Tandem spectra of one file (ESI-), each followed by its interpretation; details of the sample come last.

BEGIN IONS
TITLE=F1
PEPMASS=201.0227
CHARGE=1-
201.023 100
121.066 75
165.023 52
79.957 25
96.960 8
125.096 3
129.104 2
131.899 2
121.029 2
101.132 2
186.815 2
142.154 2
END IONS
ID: Ion C8H9O4S-, likely [M-H]- of C8H10O4S; structure open. Class: Organic sulfuric acids and derivatives. Estimated probability 1.00. Elutes at 2.3 min.
Peaks: m/z 96.960 HO4S- | m/z 121.066 C8H9O- loss of SO3 | m/z 201.023 precursor
Chance of each structure for C8H10O4S [M-H]-: 0.07 3-ethylphenyl sulfate, CCc1cccc(OS(=O)(=O)O)c1 | 0.07 4-ethylphenyl hydrogen sulfate, CCc1ccc(OS(=O)(=O)O)cc1 | 0.03 Cc1cc(C)cc(OS(=O)(=O)O)c1 (in silico) | 0.83 none of these

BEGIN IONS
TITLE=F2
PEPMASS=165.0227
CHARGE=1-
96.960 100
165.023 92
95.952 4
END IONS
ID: Ion C5H9O4S-, likely [M-H]- of C5H10O4S; structure open. Class: Organic sulfuric acids and derivatives. Estimated probability 0.99. Elutes at 2.5 min.
Peaks: m/z 96.960 HO4S- loss of C5H8 | m/z 165.023 precursor
Chance of each structure for C5H10O4S [M-H]-: 0.16 [(3-methylbut-2-en-1-yl)oxy]sulfonic acid, CC(C)=CCOS(=O)(=O)O | 0.03 pent-2-enyl hydrogen sulfate, CCC=CCOS(=O)(=O)O (in silico) | 0.81 none of these

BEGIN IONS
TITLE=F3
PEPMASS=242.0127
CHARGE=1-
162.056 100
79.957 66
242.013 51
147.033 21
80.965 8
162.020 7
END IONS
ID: Ion C9H8NO5S-, likely [M-H]- of C9H9NO5S; structure open. Class: Organic sulfuric acids and derivatives. Estimated probability 0.98. Elutes at 2.5 min.
Peaks: m/z 80.965 HO3S- | m/z 147.033 C8H5NO2-• | m/z 162.056 C9H8NO2- loss of SO3 | m/z 242.013 precursor
Chance of each structure for C9H9NO5S [M-H]-: 0.19 (6-methoxy-1H-indol-5-yl) hydrogen sulfate, COc1cc2[nH]ccc2cc1OS(=O)(=O)O | 0.07 Cn1ccc2cc(OS(=O)(=O)O)c(O)cc21 (in silico) | 0.74 none of these

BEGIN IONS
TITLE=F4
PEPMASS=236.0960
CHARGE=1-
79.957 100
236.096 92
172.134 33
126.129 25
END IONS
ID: Ion C9H18NO4S-, likely [M-H]- of C9H19NO4S; structure open. Estimated probability 0.99. Elutes at 2.6 min.
Peaks: m/z 126.129 C8H16N- | m/z 172.134 C9H18NO2- loss of O2S | m/z 236.096 precursor
Chance of each structure for C9H19NO4S [M-H]-: 0.11 (dibutylamino)-oxomethanesulfonic acid, CCCCN(CCCC)C(=O)S(=O)(=O)O | 0.89 none of these

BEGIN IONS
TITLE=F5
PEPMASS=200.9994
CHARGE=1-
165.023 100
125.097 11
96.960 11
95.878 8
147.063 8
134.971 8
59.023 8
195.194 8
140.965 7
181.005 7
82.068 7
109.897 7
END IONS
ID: Ion C5H10ClO4S-, likely [M+Cl]- of C5H10O4S; structure open. Class: Organic sulfuric acids and derivatives. Another ion of the same compound would help confirm this. Estimated probability 0.92. Elutes at 2.6 min.
Peaks: m/z 96.960 HO4S- | m/z 165.023 C5H9O4S- loss of HCl

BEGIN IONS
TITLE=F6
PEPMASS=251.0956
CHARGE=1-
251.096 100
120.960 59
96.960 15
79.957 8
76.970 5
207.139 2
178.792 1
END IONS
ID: Ion C10H19O5S-, likely [M-H]- of C10H20O5S; structure open. Class: Organic sulfonic acids and derivatives. Estimated probability 0.98. Elutes at 2.6 min.
Peaks: m/z 76.970 CHO2S- | m/z 96.960 HO4S- | m/z 120.960 C2HO4S- | m/z 251.096 precursor
Chance of each structure for C10H20O5S [M-H]-: 0.31 2-octoxy-2-oxoethanesulfonic acid, CCCCCCCCOC(=O)CS(=O)(=O)O | 0.06 2-(6-methylheptoxy)-2-oxoethanesulfonic acid, CC(C)CCCCCOC(=O)CS(=O)(=O)O | 0.05 CCCCC(CC)COC(=O)CS(=O)(=O)O (in silico) | 0.58 none of these

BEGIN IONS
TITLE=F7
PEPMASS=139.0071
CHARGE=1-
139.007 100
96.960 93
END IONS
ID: Ion C3H7O4S-, likely [M-H]- of C3H8O4S; structure open. Estimated probability 0.98. Elutes at 2.7 min.
Peaks: m/z 96.960 HO4S- loss of C3H6 | m/z 139.007 precursor
Chance of each structure for C3H8O4S [M-H]-: 0.12 propyl hydrogen sulfate, CCCOS(=O)(=O)O | 0.11 propan-2-yl hydrogen sulfate, CC(C)OS(=O)(=O)O | 0.77 none of these

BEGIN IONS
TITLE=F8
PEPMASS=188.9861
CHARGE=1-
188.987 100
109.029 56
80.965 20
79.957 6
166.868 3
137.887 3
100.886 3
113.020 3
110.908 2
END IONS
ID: Ion C6H5O5S-, likely [M-H]- of C6H6O5S; structure open. Estimated probability 0.97. Elutes at 2.7 min.
Peaks: m/z 80.965 HO3S- | m/z 109.029 C6H5O2- loss of SO3 | m/z 188.987 precursor
Chance of each structure for C6H6O5S [M-H]-: 0.17 Pyrocatechol sulfate, O=S(=O)(O)Oc1ccccc1O | 0.05 Quinol sulfate, O=S(=O)(O)Oc1ccc(O)cc1 | 0.78 none of these

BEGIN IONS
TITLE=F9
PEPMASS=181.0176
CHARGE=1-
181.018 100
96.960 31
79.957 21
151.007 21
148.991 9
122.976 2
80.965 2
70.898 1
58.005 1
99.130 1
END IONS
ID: Ion C5H9O5S-, likely [M-H]- of C5H10O5S; structure open. Estimated probability 0.99. Elutes at 2.9 min.
Peaks: m/z 80.965 HO3S- | m/z 96.960 HO4S- loss of C5H8O | m/z 122.976 C2H3O4S- loss of C3H6O | m/z 148.991 C4H5O4S- loss of CH4O | m/z 151.007 C4H7O4S- loss of CH2O | m/z 181.018 precursor
Chance of each structure for C5H10O5S [M-H]-: 0.11 CC1(COS(=O)(=O)O)COC1 (in silico) | 0.07 (5-methyl-2,2-dioxo-1,3,2-dioxathian-5-yl)methanol, CC1(CO)COS(=O)(=O)OC1 | 0.82 none of these

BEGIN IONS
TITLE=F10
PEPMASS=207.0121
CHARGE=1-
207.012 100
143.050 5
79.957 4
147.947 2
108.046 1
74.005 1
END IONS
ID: Ion C10H7O3S-, likely [M-H]- of C10H8O3S; structure open. Estimated probability 0.97. Elutes at 2.9 min.
Peaks: m/z 143.050 C10H7O- loss of O2S | m/z 207.012 precursor
Chance of each structure for C10H8O3S [M-H]-: 0.21 1-naphthalenesulfonate, O=S(=O)(O)c1cccc2ccccc12 | 0.19 2-Naphthalenesulfonic acid, O=S(=O)(O)c1ccc2ccccc2c1 | 0.60 none of these

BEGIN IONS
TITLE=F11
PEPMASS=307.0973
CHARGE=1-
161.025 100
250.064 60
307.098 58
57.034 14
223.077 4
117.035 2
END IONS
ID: Ion C19H15O4-, likely [M-H]- of C19H16O4; structure open. Class: Coumarins and derivatives. Estimated probability 1.00. Elutes at 3.1 min.
Peaks: m/z 57.034 C3H5O- | m/z 161.025 C9H5O3- | m/z 250.064 C16H10O3-• | m/z 307.098 precursor

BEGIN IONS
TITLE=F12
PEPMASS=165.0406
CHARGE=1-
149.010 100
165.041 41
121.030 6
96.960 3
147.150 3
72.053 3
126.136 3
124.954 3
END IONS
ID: Unassigned. Elutes at 3.6 min.

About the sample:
Source: Mus musculus
MS platform: Thermo Exactive Plus Orbitrap
Study design: Mouse bone marrow-derived macrophages were stimulated with LPS, cystine starvation, or both to study a lytic cell death driven by innate immune signaling and metabolic disruption. Polar metabolites were profiled by untargeted HILIC LC-MS in positive and negative modes.
Time: 9 h
Genotype: wild type
Treatment: cystine starvation
Method: HILIC, negative mode
Material: bone marrow-derived macrophages
Project: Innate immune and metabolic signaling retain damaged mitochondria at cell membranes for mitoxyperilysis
